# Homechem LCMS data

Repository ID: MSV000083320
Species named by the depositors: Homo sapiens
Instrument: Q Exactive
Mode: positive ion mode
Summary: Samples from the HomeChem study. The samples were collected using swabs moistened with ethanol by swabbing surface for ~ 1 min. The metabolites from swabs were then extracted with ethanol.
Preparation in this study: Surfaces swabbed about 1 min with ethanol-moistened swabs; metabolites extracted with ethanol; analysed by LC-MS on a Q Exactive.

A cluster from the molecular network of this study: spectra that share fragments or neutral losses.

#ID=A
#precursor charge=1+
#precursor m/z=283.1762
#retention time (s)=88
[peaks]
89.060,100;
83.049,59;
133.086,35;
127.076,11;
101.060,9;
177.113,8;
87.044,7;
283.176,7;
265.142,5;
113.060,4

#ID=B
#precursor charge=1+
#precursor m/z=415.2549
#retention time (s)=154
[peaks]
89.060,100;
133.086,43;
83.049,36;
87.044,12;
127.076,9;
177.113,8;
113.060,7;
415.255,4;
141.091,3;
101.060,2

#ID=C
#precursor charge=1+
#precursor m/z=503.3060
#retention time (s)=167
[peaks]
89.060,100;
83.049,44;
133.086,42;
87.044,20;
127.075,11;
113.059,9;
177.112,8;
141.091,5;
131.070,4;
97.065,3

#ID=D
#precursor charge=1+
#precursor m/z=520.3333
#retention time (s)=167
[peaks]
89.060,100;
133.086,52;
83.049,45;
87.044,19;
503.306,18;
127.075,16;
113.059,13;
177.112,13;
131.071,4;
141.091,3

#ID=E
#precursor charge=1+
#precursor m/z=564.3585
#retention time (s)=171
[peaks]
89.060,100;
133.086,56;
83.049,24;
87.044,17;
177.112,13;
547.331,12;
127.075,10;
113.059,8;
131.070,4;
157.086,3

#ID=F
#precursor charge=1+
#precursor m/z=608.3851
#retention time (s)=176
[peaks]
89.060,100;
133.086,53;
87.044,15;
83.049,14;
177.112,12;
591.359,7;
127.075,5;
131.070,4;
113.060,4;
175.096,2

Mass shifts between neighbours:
F vs E: delta m/z 44.027, +C2H4O
E vs D: delta m/z 44.025, +C2H4O
E vs B: delta m/z 149.104, +C6H15NO3
D vs C: delta m/z 17.027, +H3N
B vs A: delta m/z 132.079, +C6H12O3

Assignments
E: Formula C24H50O13, ion [M+NH4]+. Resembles dodecaethylene glycol (O(CCOCCO)CCOCCOCCOCCOCCOCCOCCOCCOCCOCCO) but not peak for peak; possibly an isomer.
F: Fragment formulas: 177.112 C8H17O4+, 133.086 C6H13O3+, 89.060 C4H9O2+, 87.044 C4H7O2+. Formula C26H54O14, ion [M+NH4]+. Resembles HO-PEG13-OH (OCCOCCOCCOCCOCCOCCOCCOCCOCCOCCOCCOCCOCCO) but not peak for peak; possibly an isomer.
D: [M+NH4]+ of C22H46O12. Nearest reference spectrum undecaethylene glycol, OCCOCCOCCOCCOCCOCCOCCOCCOCCOCCOCCO; the fit is partial, so an isomer is as likely.
B: Main product ions: 133.086 C6H13O3+, 89.060 C4H9O2+, 87.044 C4H7O2+, 83.049 C5H7O+. Ion C18H39O10+, likely [M+H]+ of C18H38O10; structure open.
C: Tentative: undecaethylene glycol (C22H46O12, [M+H]+), OCCOCCOCCOCCOCCOCCOCCOCCOCCOCCOCCO, or a close isomer.
A: Fragment formulas: 177.113 C8H17O4+, 133.086 C6H13O3+, 89.060 C4H9O2+, 87.044 C4H7O2+. Level 3: C12H26O7 | [M+H]+ | Hexaethylene glycol or isomer | OCCOCCOCCOCCOCCOCCO
